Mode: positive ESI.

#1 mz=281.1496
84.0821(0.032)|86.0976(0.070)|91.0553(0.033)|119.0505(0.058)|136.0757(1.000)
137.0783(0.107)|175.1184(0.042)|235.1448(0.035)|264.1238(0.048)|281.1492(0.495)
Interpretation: [M+H]+, C14H20N2O4, CC(C)C(NC(=O)C(N)Cc1ccc(O)cc1)C(=O)O, Tyrosyl-Valine [level 2]. Class: Carboxylic acids and derivatives. It comes off at 1.8 min.
Fragment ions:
86.0976 = C5H12N+
91.0553 = C7H7+ benzyl/tropylium
136.0757 = C8H10NO+ tyrosine immonium
235.1448 = C13H19N2O2+ loss of CH2O2
264.1238 = C14H18NO4+ loss of NH3
281.1492 = precursor

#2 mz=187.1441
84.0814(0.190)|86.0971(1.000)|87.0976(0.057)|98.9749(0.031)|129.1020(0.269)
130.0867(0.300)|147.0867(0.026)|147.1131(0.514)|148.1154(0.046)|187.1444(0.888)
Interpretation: Ion formula C9H19N2O2+; adduct and structure open. (p = 0.97). It comes off at 1.8 min.
Fragment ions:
84.0814 = C5H10N+
86.0971 = C5H12N+
129.1020 = C6H13N2O+ loss of C3H6O
130.0867 = C6H12NO2+ loss of C3H7N
147.1131 = C6H15N2O2+ loss of C3H4
187.1444 = precursor

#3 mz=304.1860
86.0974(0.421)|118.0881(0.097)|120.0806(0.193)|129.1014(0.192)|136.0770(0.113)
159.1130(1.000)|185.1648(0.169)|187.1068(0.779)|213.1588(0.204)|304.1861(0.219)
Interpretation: Ion formula C13H26N3O5+; adduct and structure open. Another ion of the same compound would help confirm this. (p = 0.96). It comes off at 1.9 min.
Fragment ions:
86.0974 = C5H12N+
120.0806 = C8H10N+
159.1130 = C7H15N2O2+
185.1648 = C10H21N2O+

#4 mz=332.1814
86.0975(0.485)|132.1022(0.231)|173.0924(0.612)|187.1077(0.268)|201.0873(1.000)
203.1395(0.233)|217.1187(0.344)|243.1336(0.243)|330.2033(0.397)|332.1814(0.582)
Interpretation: Likely formula C14H25N3O6 ([M+H]+, ion C14H26N3O6+). (p = 0.98). It comes off at 2.0 min.
Fragment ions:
86.0975 = C5H12N+
132.1022 = C6H14NO2+
173.0924 = C7H13N2O3+
187.1077 = C8H15N2O3+
201.0873 = C8H13N2O4+
203.1395 = C9H19N2O3+
217.1187 = C9H17N2O4+
243.1336 = C11H19N2O4+ loss of C3H7NO2
332.1814 = precursor
Candidates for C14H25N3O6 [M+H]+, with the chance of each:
Glu-Ala-Leu, CC(C)CC(NC(=O)C(C)NC(=O)C(N)CCC(=O)O)C(=O)O 7%
Glu-Ala-Ile, CCC(C)C(NC(=O)C(C)NC(=O)C(N)CCC(=O)O)C(=O)O 4%
other 89%

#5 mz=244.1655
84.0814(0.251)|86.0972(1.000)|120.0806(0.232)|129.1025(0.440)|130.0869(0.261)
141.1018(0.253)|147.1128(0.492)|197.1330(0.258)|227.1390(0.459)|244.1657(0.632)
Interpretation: Ion formula C11H22N3O3+; adduct and structure open. Class: Carboxylic acids and derivatives. (p = 0.99). It comes off at 2.0 min.
Fragment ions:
84.0814 = C5H10N+
86.0972 = C5H12N+
120.0806 = C8H10N+
129.1025 = C6H13N2O+
130.0869 = C6H12NO2+
141.1018 = C7H13N2O+
147.1128 = C6H15N2O2+ loss of C5H7NO
227.1390 = C11H19N2O3+ loss of NH3
244.1657 = precursor

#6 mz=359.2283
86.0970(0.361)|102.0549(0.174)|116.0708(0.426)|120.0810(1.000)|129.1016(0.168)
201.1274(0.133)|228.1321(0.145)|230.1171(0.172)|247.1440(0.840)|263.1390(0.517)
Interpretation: Best ion formula, uncertain: C16H31N4O5+. (p = 0.59). It comes off at 2.6 min.
Fragment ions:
86.0970 = C5H12N+
102.0549 = C4H8NO2+
116.0708 = C5H10NO2+
120.0810 = C8H10N+
129.1016 = C6H13N2O+
201.1274 = C14H17O+
230.1171 = C14H16NO2+
247.1440 = C14H19N2O2+
263.1390 = C14H19N2O3+ loss of C2H12N2O2

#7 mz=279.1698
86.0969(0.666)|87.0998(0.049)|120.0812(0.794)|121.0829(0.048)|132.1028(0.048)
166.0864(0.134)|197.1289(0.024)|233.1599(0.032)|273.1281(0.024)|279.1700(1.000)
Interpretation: Level 3: C15H22N2O3 | [M+H]+ | H-Leu-Phe-OH or isomer | CC(C)CC(N)C(=O)NC(Cc1ccccc1)C(=O)O Could also be H-Phe-Leu-OH (CC(C)CC(NC(=O)C(N)Cc1ccccc1)C(=O)O). Class: Carboxylic acids and derivatives. It comes off at 2.7 min.
Fragment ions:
86.0969 = C5H12N+
120.0812 = C8H10N+
166.0864 = C9H12NO2+
279.1700 = precursor

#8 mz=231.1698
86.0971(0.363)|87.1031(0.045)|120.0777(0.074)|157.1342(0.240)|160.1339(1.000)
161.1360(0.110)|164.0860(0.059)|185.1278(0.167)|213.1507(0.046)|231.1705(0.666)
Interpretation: Likely formula C11H22N2O3 ([M+H]+, ion C11H23N2O3+). Class: Carboxylic acids and derivatives. (p = 0.96). It comes off at 2.7 min.
Fragment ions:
86.0971 = C5H12N+
157.1342 = C8H17N2O+ loss of C3H6O2
160.1339 = C8H18NO2+ loss of C3H5NO
185.1278 = C9H17N2O2+ loss of C2H6O
231.1705 = precursor
Candidates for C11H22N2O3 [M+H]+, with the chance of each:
CCOC(=O)C(CC(C)C)NC(=O)C(C)N 30%
ethyl 2-[[(2S)-2-aminopropanoyl]amino]-3-methylpentanoate, CCOC(=O)C(NC(=O)C(C)N)C(C)CC 15%
other 55%

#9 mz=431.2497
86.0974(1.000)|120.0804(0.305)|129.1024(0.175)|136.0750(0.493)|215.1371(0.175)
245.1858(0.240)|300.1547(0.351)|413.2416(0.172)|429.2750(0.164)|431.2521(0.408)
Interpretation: Likely formula C19H34N4O7 ([M+H]+, ion C19H35N4O7+). (p = 0.91). It comes off at 2.8 min.
Fragment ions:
86.0974 = C5H12N+
120.0804 = C8H10N+
129.1024 = C6H13N2O+
245.1858 = C12H25N2O3+
300.1547 = C13H22N3O5+
413.2416 = C19H33N4O6+ loss of H2O
431.2521 = precursor

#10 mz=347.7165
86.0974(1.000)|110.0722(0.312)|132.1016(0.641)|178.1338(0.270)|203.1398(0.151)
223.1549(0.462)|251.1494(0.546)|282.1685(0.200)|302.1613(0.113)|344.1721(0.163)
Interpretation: No annotation. It comes off at 3.1 min.

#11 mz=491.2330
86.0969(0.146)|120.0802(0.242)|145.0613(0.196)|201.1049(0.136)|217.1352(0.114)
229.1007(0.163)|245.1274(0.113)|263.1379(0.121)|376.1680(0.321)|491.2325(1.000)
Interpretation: Likely formula C24H34N4O5S ([M+H]+, ion C24H35N4O5S+). Class: Polypeptides. (p = 0.90). It comes off at 3.4 min.
Fragment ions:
86.0969 = C5H12N+
120.0802 = C8H10N+
145.0613 = C5H9N2O3+
376.1680 = C19H26N3O3S+
491.2325 = precursor
Candidates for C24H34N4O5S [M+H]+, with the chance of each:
CSCCC(N)C(=O)N1CCCC1C(=O)NC(Cc1ccccc1)C(=O)N1CCCC1C(=O)O (in silico) 22%
other 78%

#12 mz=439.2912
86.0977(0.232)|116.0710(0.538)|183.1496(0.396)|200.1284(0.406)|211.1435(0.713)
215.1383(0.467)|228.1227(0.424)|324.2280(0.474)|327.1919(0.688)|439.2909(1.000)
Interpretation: Likely formula C22H38N4O5 ([M+H]+, ion C22H39N4O5+). Class: Polypeptides. (p = 0.98). It comes off at 3.4 min.
Fragment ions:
116.0710 = C5H10NO2+
183.1496 = C10H19N2O+
200.1284 = C10H18NO3+
211.1435 = C11H19N2O2+
228.1227 = C11H18NO4+
324.2280 = C17H30N3O3+
327.1919 = C16H27N2O5+
439.2909 = precursor
Candidates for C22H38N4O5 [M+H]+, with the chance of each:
CCC(C)C(N)C(=O)N1CCCC1C(=O)NC(CC(C)C)C(=O)N1CCCC1C(=O)O (in silico) 5%
CC(C)CC(N)C(=O)N1CCCC1C(=O)NC(CC(C)C)C(=O)N1CCCC1C(=O)O (in silico) 4%
CCC(C)C(NC(=O)C1CCCN1C(=O)C(N)CC(C)C)C(=O)N1CCCC1C(=O)O (in silico) 3%
other 88%

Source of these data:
Organism: Mus musculus
Acquired on: maXis
Preparation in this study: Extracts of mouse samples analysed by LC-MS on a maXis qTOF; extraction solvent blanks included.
This injection: genotype: wild type; model: MUP-uPA
Dataset: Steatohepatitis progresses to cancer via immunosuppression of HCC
Tags: HCC, NAFLD, NASH
MassIVE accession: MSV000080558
